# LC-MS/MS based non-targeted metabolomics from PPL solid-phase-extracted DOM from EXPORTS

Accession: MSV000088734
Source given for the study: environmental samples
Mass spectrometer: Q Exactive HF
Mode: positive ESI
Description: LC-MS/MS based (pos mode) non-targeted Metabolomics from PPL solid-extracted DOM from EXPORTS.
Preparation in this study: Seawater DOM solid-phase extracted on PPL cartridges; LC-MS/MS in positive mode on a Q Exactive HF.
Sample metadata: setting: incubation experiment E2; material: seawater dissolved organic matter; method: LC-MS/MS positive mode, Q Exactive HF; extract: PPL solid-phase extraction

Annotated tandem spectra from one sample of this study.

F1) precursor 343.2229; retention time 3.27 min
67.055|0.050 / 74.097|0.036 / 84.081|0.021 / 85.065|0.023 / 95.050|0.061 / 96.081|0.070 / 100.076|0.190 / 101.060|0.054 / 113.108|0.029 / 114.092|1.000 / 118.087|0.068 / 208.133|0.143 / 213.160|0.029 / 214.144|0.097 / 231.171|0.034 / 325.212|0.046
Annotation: C17H31N2O5+; most likely C17H30N2O5 as [M+H]+. No structure assigned.
Peaks: 325.212 = C17H29N2O4+ (H2O lost); 214.144 = C11H20NO3+ (C6H11NO2 lost); 208.133 = C12H18NO2+ (C5H13NO3 lost); 118.087 = C5H12NO2+; 114.092 = C6H12NO+; 101.060 = C5H9O2+; 100.076 = C5H10NO+; 96.081 = C6H10N+; 95.050 = C6H7O+; 67.055 = C5H7+

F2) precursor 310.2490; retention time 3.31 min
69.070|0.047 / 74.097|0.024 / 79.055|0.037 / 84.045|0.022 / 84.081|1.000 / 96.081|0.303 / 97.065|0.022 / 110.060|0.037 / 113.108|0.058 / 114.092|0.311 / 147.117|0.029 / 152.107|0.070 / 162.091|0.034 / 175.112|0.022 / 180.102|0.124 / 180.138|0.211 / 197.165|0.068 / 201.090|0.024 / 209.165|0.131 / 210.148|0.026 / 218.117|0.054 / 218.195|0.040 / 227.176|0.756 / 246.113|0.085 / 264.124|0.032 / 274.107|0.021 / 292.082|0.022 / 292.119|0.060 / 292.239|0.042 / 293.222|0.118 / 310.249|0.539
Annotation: The ion is C17H32N3O2+.
Peaks: 310.249 = C17H32N3O2+ precursor; 293.222 = C17H29N2O2+ (NH3 lost); 292.239 = C17H30N3O+ (H2O lost); 227.176 = C12H23N2O2+ (C5H9N lost); 209.165 = C12H21N2O+ (C5H11NO lost); 197.165 = C11H21N2O+ (C6H11NO lost); 180.138 = C11H18NO+ (C6H14N2O lost); 180.102 = C10H14NO2+ (C7H18N2 lost); 152.107 = C9H14NO+ (C8H18N2O lost); 114.092 = C6H12NO+ (C11H20N2O lost); 113.108 = C6H13N2+ (C11H19NO2 lost); 96.081 = C6H10N+; 84.081 = C5H10N+; 69.070 = C5H9+

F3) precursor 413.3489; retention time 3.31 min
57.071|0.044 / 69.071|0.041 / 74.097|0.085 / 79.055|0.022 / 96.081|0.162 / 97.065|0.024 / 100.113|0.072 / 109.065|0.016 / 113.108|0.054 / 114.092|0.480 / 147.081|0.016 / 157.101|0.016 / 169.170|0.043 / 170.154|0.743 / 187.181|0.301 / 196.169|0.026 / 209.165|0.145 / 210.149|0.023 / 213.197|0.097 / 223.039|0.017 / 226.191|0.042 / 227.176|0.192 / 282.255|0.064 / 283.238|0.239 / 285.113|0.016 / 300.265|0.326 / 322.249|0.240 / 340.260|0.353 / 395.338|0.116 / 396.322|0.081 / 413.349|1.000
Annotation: C22H45N4O3+; most likely C22H44N4O3 as [M+H]+. No structure assigned.
Peaks: 413.349 = C22H45N4O3+ precursor; 395.338 = C22H43N4O2+ (H2O lost); 340.260 = C18H34N3O3+ (C4H11N lost); 300.265 = C16H34N3O2+ (C6H11NO lost); 283.238 = C16H31N2O2+ (C6H14N2O lost); 282.255 = C16H32N3O+ (C6H13NO2 lost); 227.176 = C12H23N2O2+ (C10H22N2O lost); 213.197 = C12H25N2O+; 209.165 = C12H21N2O+; 187.181 = C10H23N2O+; 170.154 = C10H20NO+; 169.170 = C10H21N2+; 114.092 = C6H12NO+; 113.108 = C6H13N2+; 100.113 = C6H14N+; 96.081 = C6H10N+; 74.097 = C4H12N+; 69.071 = C5H9+; 57.071 = C4H9+
Ranked candidates for C22H44N4O3 [M+H]+: CCCCNC(=O)CCCCCNC(=O)CCCCCNC(=O)CCCCCN (in silico), p=0.11; other, p=0.89

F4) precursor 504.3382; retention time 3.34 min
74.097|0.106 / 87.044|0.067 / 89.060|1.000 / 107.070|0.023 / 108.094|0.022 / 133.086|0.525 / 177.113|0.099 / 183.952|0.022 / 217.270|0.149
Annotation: C22H50NO11+; most likely C22H46O11 as [M+NH4]+. No structure assigned.
Peaks: 177.113 = C8H17O4+; 133.086 = C6H13O3+; 89.060 = C4H9O2+; 87.044 = C4H7O2+
Ranked candidates for C22H46O11 [M+NH4]+: CCOCCOCCOCCOCCOCCOCCOCCOCCOCCOCCO, p=0.50; CCC(O)COCCOCCOCCOCCOCCOCCOCCOCCOCCO, p=0.04; other, p=0.46

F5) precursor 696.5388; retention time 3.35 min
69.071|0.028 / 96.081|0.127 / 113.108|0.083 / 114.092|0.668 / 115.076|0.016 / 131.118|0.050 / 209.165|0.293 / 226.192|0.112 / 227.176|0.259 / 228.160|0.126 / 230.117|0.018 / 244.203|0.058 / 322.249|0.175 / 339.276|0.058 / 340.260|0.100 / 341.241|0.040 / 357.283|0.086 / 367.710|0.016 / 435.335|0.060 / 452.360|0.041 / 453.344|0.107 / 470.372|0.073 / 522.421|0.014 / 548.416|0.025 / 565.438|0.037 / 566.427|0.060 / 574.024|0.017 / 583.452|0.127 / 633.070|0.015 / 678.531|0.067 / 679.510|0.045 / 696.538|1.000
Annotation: C36H70N7O6+; most likely C36H69N7O6 as [M+H]+. No structure assigned.
Peaks: 696.538 = C36H70N7O6+ precursor; 678.531 = C36H68N7O5+ (H2O lost); 470.372 = C24H48N5O4+; 453.344 = C24H45N4O4+; 452.360 = C24H46N5O3+; 435.335 = C24H43N4O3+; 341.241 = C13H33N4O6+; 340.260 = C18H34N3O3+; 339.276 = C18H35N4O2+; 322.249 = C16H30N6O+•; 244.203 = C12H26N3O2+; 228.160 = C12H22NO3+; 227.176 = C12H23N2O2+; 226.192 = C12H24N3O+; 209.165 = C12H21N2O+; 131.118 = C6H15N2O+; 114.092 = C6H12NO+; 113.108 = C6H13N2+; 96.081 = C6H10N+; 69.071 = C5H9+
Ranked candidates: NCCCCCC(=O)NCCCCCC(=O)NCCCCCC(=O)NCCCCCC(=O)NCCCCCC(=O)NCCCCCC(N)=O as [M+H]+ (in silico), p=0.19; O=C1CCCCCNC(=O)CCCCCNC(=O)CCCCCNC(=O)CCCCCNC(=O)CCCCCNC(=O)CCCCCN1 as [M+NH4]+, p=0.03; other, p=0.78

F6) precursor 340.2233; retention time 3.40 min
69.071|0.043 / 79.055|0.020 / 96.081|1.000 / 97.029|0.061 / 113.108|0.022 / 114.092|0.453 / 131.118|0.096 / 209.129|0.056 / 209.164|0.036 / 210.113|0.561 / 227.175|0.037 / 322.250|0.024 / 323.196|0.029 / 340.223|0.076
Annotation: The ion is C17H30N3O4+.
Peaks: 340.223 = C17H30N3O4+ precursor; 210.113 = C11H16NO3+ (C6H14N2O lost); 209.129 = C11H17N2O2+ (C6H13NO2 lost); 131.118 = C6H15N2O+; 114.092 = C6H12NO+; 97.029 = C5H5O2+; 96.081 = C6H10N+; 69.071 = C5H9+

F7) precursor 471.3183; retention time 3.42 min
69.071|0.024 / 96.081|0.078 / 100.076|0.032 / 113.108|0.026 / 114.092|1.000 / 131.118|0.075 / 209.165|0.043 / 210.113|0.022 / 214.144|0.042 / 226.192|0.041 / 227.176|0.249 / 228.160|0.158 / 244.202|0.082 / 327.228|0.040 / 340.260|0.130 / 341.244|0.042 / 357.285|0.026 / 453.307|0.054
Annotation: C23H43N4O6+; most likely C23H42N4O6 as [M+H]+. No structure assigned.
Peaks: 341.244 = C18H33N2O4+ (C5H10N2O2 lost); 340.260 = C18H34N3O3+ (C5H9NO3 lost); 327.228 = C17H31N2O4+ (C6H12N2O2 lost); 244.202 = C12H26N3O2+; 228.160 = C12H22NO3+; 227.176 = C12H23N2O2+; 226.192 = C12H24N3O+; 214.144 = C11H20NO3+; 209.165 = C12H21N2O+; 131.118 = C6H15N2O+; 114.092 = C6H12NO+; 96.081 = C6H10N+
Ranked candidates for C23H42N4O6 [M+H]+: NC(=O)CCCCCNC(=O)CCCCCNC(=O)CCCCCNC(=O)CCCC(=O)O (in silico), p=0.10; other, p=0.90

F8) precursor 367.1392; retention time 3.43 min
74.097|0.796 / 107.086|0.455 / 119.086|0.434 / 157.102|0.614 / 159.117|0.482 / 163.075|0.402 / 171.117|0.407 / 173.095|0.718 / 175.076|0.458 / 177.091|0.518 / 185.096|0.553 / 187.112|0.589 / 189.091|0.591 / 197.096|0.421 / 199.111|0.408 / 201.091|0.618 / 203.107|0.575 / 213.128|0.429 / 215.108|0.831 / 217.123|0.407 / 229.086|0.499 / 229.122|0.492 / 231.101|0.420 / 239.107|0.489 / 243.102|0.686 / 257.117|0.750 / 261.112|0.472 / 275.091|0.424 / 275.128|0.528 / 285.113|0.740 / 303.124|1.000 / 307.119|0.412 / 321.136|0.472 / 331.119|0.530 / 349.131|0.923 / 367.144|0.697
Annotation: The ion is C18H23O8+. Possibly formed in the source.
Peaks: 331.119 = C18H19O6+ (2 H2O lost); 307.119 = C16H19O6+ (C2H4O2 lost); 303.124 = C17H19O5+ (CH2O2 + H2O lost); 285.113 = C17H17O4+ (CH6O4 lost); 275.128 = C16H19O4+ (C2H4O4 lost); 275.091 = C15H15O5+ (C3H8O3 lost); 261.112 = C15H17O4+ (C3H6O4 lost); 257.117 = C16H17O3+ (C2H6O5 lost); 243.102 = C15H15O3+ (C3H8O5 lost); 239.107 = C16H15O2+ (C2H8O6 lost); 231.101 = C14H15O3+ (C4H8O5 lost); 229.122 = C15H17O2+ (C3H6O6 lost); 229.086 = C14H13O3+ (C4H10O5 lost); 217.123 = C14H17O2+ (C4H6O6 lost); 215.108 = C14H15O2+ (C4H8O6 lost); 213.128 = C15H17O+ (C3H6O7 lost); 203.107 = C13H15O2+ (C5H8O6 lost); 201.091 = C13H13O2+ (C5H10O6 lost); 197.096 = C14H13O+ (C4H10O7 lost); 189.091 = C12H13O2+ (C6H10O6 lost); 187.112 = C13H15O+ (C5H8O7 lost); 185.096 = C13H13O+ (C5H10O7 lost); 177.091 = C11H13O2+ (C7H10O6 lost); 175.076 = C11H11O2+ (C7H12O6 lost); 171.117 = C13H15+ (C5H8O8 lost); 163.075 = C10H11O2+; 159.117 = C12H15+; 157.102 = C12H13+; 119.086 = C9H11+; 107.086 = C8H11+
